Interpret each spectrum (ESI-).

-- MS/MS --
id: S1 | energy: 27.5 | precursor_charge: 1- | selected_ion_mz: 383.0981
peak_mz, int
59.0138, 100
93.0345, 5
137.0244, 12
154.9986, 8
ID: Likely formula C17H20O10 ([M-H]-, ion C17H19O10-). Confidence 0.88.
Assigned peaks: 59.0138 C2H3O2-; 93.0345 C6H5O-; 137.0244 C7H5O3-

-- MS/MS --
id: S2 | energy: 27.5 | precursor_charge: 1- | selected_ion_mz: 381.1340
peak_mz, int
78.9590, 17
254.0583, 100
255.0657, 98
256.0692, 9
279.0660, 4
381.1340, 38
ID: Likely formula C22H22O6 ([M-H]-, ion C22H21O6-). Confidence 0.96.
Assigned peaks: 254.0583 C15H10O4-•; 255.0657 C15H11O4- (loss of C7H10O2); 279.0660 C17H11O4- (loss of C5H10O2); 381.1340 C22H21O6- precursor
Chance of each structure for C22H22O6 [M-H]-: CC(=O)OCC(C)=CCOc1cc(O)c2c(c1)Cc1cc(C)cc(O)c1C2=O (in silico), p=0.13; none of these, p=0.87

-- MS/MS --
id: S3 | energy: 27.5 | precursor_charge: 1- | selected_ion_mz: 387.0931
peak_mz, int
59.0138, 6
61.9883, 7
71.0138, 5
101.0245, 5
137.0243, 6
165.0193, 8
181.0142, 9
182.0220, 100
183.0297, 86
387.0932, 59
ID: Likely formula C16H20O11 ([M-H]-, ion C16H19O11-). Class: Organooxygen compounds. Confidence 0.99.
Assigned peaks: 59.0138 C2H3O2-; 71.0138 C3H3O2-; 101.0245 C4H5O3-; 137.0243 C7H5O3-; 165.0193 C8H5O4-; 181.0142 C8H5O5-; 182.0220 C8H6O5-•; 183.0297 C8H7O5-; 387.0932 C16H19O11- precursor

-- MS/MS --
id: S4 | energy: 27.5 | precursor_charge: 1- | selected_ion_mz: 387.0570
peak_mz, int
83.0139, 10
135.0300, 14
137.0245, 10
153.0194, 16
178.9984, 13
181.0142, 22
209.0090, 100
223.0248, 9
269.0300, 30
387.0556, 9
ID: Ion formula probably C15H15O12-. Confidence 0.82.
Assigned peaks: 83.0139 C4H3O2-; 135.0300 C4H7O5-; 137.0245 C7H5O3-; 153.0194 C7H5O4-; 181.0142 C8H5O5-; 209.0090 C9H5O6- (loss of C6H10O6); 223.0248 C10H7O6- (loss of C5H8O6); 269.0300 C11H9O8- (loss of C4H6O4); 387.0556 C15H15O12- precursor

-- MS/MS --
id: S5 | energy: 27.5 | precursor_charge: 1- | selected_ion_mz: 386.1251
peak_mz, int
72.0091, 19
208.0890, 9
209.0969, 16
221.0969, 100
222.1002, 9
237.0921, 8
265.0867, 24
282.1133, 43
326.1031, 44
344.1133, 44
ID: Ion formula probably C20H20NO7-. Confidence 0.85.
Assigned peaks: 72.0091 C2H2NO2-; 209.0969 C15H13O- (loss of C5H7NO6); 221.0969 C16H13O- (loss of C4H7NO6); 237.0921 C16H13O2- (loss of C4H7NO5); 265.0867 C17H13O3- (loss of C3H7NO4); 282.1133 C17H16NO3- (loss of C3H4O4); 326.1031 C18H16NO5- (loss of C2H4O2); 344.1133 C18H18NO6- (loss of C2H2O)

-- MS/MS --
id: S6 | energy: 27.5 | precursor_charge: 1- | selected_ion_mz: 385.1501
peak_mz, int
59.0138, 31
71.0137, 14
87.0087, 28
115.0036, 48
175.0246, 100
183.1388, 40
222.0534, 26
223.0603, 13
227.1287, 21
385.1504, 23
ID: Likely formula C18H26O9 ([M-H]-, ion C18H25O9-). Confidence 0.97.
Assigned peaks: 59.0138 C2H3O2-; 71.0137 C3H3O2-; 87.0087 C3H3O3-; 115.0036 C4H3O4-; 175.0246 C6H7O6-; 183.1388 C11H19O2-; 222.0534 C11H10O5-•; 227.1287 C12H19O4- (loss of C6H6O5); 385.1504 C18H25O9- precursor

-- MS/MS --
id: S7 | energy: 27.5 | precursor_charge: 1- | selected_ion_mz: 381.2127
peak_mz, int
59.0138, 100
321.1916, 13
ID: Ion formula probably C17H33O9-. Confidence 0.77.
Assigned peaks: 59.0138 C2H3O2-; 321.1916 C15H29O7- (loss of C2H4O2)

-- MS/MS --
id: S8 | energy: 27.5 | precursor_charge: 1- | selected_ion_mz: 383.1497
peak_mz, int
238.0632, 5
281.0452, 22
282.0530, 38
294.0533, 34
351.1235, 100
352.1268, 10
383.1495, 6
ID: Likely formula C22H24O6 ([M-H]-, ion C22H23O6-). Confidence 1.00.
Assigned peaks: 281.0452 C16H9O5- (loss of C6H14O); 282.0530 C16H10O5-•; 294.0533 C17H10O5-•; 351.1235 C21H19O5- (loss of CH4O); 383.1495 C22H23O6- precursor
Chance of each structure for C22H24O6 [M-H]-: CCCCCC(OC)c1c(O)cc2c(c1O)C(=O)c1c(O)cc(C)cc1C2=O (in silico), p=0.11; none of these, p=0.89

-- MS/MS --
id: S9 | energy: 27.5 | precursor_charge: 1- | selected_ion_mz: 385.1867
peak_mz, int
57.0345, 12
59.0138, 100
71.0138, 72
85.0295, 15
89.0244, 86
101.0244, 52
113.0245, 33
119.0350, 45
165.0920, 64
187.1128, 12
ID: Likely formula C19H30O8 ([M-H]-, ion C19H29O8-). Confidence 0.98.
Assigned peaks: 57.0345 C3H5O-; 59.0138 C2H3O2-; 71.0138 C3H3O2-; 85.0295 C4H5O2-; 89.0244 C3H5O3-; 101.0244 C4H5O3-; 113.0245 C5H5O3-; 119.0350 C4H7O4-; 165.0920 C10H13O2-; 187.1128 C13H15O- (loss of C6H14O7)

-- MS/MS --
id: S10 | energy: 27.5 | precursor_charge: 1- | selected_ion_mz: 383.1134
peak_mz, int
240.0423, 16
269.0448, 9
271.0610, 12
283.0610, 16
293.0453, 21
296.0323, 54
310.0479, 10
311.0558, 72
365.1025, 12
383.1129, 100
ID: Likely formula C21H20O7 ([M-H]-, ion C21H19O7-). Confidence 0.99.
Assigned peaks: 240.0423 C14H8O4-•; 271.0610 C15H11O5- (loss of C6H8O2); 283.0610 C16H11O5- (loss of C5H8O2); 293.0453 C17H9O5- (loss of C4H10O2); 310.0479 C17H10O6-•; 311.0558 C17H11O6- (loss of C4H8O); 365.1025 C21H17O6- (loss of H2O); 383.1129 C21H19O7- precursor
Chance of each structure for C21H20O7 [M-H]-: 13-dihydrodaunomycinone, CCC1(O)Cc2c(O)c3c(c(O)c2C(O)C1)C(=O)c1c(OC)cccc1C3=O, p=0.16; none of these, p=0.84

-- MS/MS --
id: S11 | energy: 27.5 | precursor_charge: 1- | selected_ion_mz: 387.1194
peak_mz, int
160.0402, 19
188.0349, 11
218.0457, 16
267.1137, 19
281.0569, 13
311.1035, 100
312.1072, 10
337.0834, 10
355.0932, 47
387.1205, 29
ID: Likely formula C19H20N2O7 ([M-H]-, ion C19H19N2O7-). Confidence 0.96.
Assigned peaks: 160.0402 C9H6NO2-; 188.0349 C10H6NO3- (loss of C9H13NO4); 218.0457 C11H8NO4- (loss of C8H11NO3); 267.1137 C16H15N2O2- (loss of C3H4O5); 281.0569 C15H9N2O4- (loss of C4H10O3); 311.1035 C17H15N2O4- (loss of C2H4O3); 337.0834 C18H13N2O5- (loss of CH6O2); 355.0932 C18H15N2O6- (loss of CH4O); 387.1205 C19H19N2O7- precursor

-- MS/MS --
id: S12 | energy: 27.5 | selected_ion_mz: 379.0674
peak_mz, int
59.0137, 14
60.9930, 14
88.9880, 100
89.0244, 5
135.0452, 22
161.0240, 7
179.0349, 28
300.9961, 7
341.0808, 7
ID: Unassigned.

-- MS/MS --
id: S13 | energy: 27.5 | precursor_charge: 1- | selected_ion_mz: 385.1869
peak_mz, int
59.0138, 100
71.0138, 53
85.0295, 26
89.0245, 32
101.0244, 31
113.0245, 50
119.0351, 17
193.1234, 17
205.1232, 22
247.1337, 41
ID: Likely formula C19H30O8 ([M-H]-, ion C19H29O8-). Confidence 0.93.
Assigned peaks: 59.0138 C2H3O2-; 71.0138 C3H3O2-; 85.0295 C4H5O2-; 89.0245 C3H5O3-; 101.0244 C4H5O3-; 113.0245 C5H5O3-; 119.0351 C4H7O4-; 193.1234 C12H17O2- (loss of C7H12O6); 205.1232 C13H17O2- (loss of C6H12O6); 247.1337 C15H19O3- (loss of C4H10O5)

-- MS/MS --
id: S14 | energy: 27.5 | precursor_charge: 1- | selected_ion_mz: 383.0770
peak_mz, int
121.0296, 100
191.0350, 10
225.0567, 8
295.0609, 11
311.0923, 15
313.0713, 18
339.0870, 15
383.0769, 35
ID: Likely formula C20H16O8 ([M-H]-, ion C20H15O8-). Confidence 0.96.
Assigned peaks: 121.0296 C7H5O2-; 191.0350 C10H7O4- (loss of C10H8O4); 225.0567 C14H9O3- (loss of C6H6O5); 295.0609 C17H11O5- (loss of C3H4O3); 311.0923 C18H15O5- (loss of C2O3); 313.0713 C17H13O6- (loss of C3H2O2); 339.0870 C19H15O6- (loss of CO2); 383.0769 C20H15O8- precursor
Chance of each structure for C20H16O8 [M-H]-: O=C1OCCOC(=O)c2ccc(cc2)C(=O)OCCOC(=O)c2ccc1cc2, p=0.34; O=C1OCCOC(=O)c2ccccc2C(=O)OCCOC(=O)c2ccccc21, p=0.15; O=C1OCCOC(=O)c2cccc(c2)C(=O)OCCOC(=O)c2cccc1c2, p=0.09; none of these, p=0.42

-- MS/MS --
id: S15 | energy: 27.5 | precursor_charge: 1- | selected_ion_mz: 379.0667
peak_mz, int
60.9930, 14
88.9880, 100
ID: Formula C17H16O10 ([M-H]-), rings plus double bonds: 10. No structure assigned.
Assigned peaks: 60.9930 CHO3-; 88.9880 C2HO4-

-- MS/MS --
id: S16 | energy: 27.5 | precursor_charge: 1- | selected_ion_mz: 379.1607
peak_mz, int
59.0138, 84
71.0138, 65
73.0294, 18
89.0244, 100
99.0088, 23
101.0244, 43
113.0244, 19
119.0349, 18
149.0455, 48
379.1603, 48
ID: Composition C16H27O10-; not identified further. Class: Fatty Acyls. Confidence 1.00.
Assigned peaks: 59.0138 C2H3O2-; 71.0138 C3H3O2-; 73.0294 C3H5O2-; 89.0244 C3H5O3-; 99.0088 C4H3O3-; 101.0244 C4H5O3-; 113.0244 C5H5O3-; 119.0349 C4H7O4-; 149.0455 C5H9O5-; 379.1603 C16H27O10- precursor

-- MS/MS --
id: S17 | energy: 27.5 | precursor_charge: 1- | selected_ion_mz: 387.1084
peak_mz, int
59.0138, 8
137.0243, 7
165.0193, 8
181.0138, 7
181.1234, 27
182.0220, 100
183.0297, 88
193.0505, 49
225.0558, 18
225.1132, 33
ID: Ion formula probably C20H19O8-. Confidence 0.84.
Assigned peaks: 59.0138 C2H3O2-; 137.0243 C7H5O3-; 165.0193 C8H5O4-; 181.0138 C8H5O5-; 182.0220 C8H6O5-•; 183.0297 C8H7O5-; 193.0505 C10H9O4- (loss of C10H10O4); 225.0558 C14H9O3- (loss of C6H10O5)

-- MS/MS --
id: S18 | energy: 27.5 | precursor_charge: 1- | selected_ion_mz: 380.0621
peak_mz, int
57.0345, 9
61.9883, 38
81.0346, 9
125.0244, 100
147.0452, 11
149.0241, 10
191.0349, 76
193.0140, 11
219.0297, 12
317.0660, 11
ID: The ion is best explained as C16H14NO10-.
Assigned peaks: 57.0345 C3H5O-; 81.0346 C5H5O-; 125.0244 C6H5O3-; 147.0452 C9H7O2-; 149.0241 C8H5O3-; 191.0349 C10H7O4- (loss of C6H7NO6); 193.0140 C9H5O5- (loss of C7H9NO5); 219.0297 C11H7O5- (loss of C5H7NO5)

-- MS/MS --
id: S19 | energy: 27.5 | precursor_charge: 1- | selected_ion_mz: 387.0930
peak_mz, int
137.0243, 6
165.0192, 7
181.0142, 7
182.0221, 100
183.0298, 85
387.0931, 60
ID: Likely formula C16H20O11 ([M-H]-, ion C16H19O11-). Confidence 0.99.
Assigned peaks: 137.0243 C7H5O3-; 165.0192 C8H5O4-; 181.0142 C8H5O5-; 182.0221 C8H6O5-•; 183.0298 C8H7O5-; 387.0931 C16H19O11- precursor

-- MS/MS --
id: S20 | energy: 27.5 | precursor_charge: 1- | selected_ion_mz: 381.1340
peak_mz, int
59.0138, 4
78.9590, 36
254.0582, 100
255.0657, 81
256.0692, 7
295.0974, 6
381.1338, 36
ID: Likely formula C22H22O6 ([M-H]-, ion C22H21O6-). Confidence 0.96.
Assigned peaks: 59.0138 C2H3O2-; 254.0582 C15H10O4-•; 255.0657 C15H11O4- (loss of C7H10O2); 295.0974 C18H15O4- (loss of C4H6O2); 381.1338 C22H21O6- precursor
Chance of each structure for C22H22O6 [M-H]-: CC(=O)OCC(C)=CCOc1cc(O)c2c(c1)Cc1cc(C)cc(O)c1C2=O (in silico), p=0.13; none of these, p=0.87

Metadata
Study organism: Pleuropterus multiflorus
Acquired on: Q Exactive
Project: Reference metabolome of Pleuropterus multiflorus, several tissues, redundant spectra removed
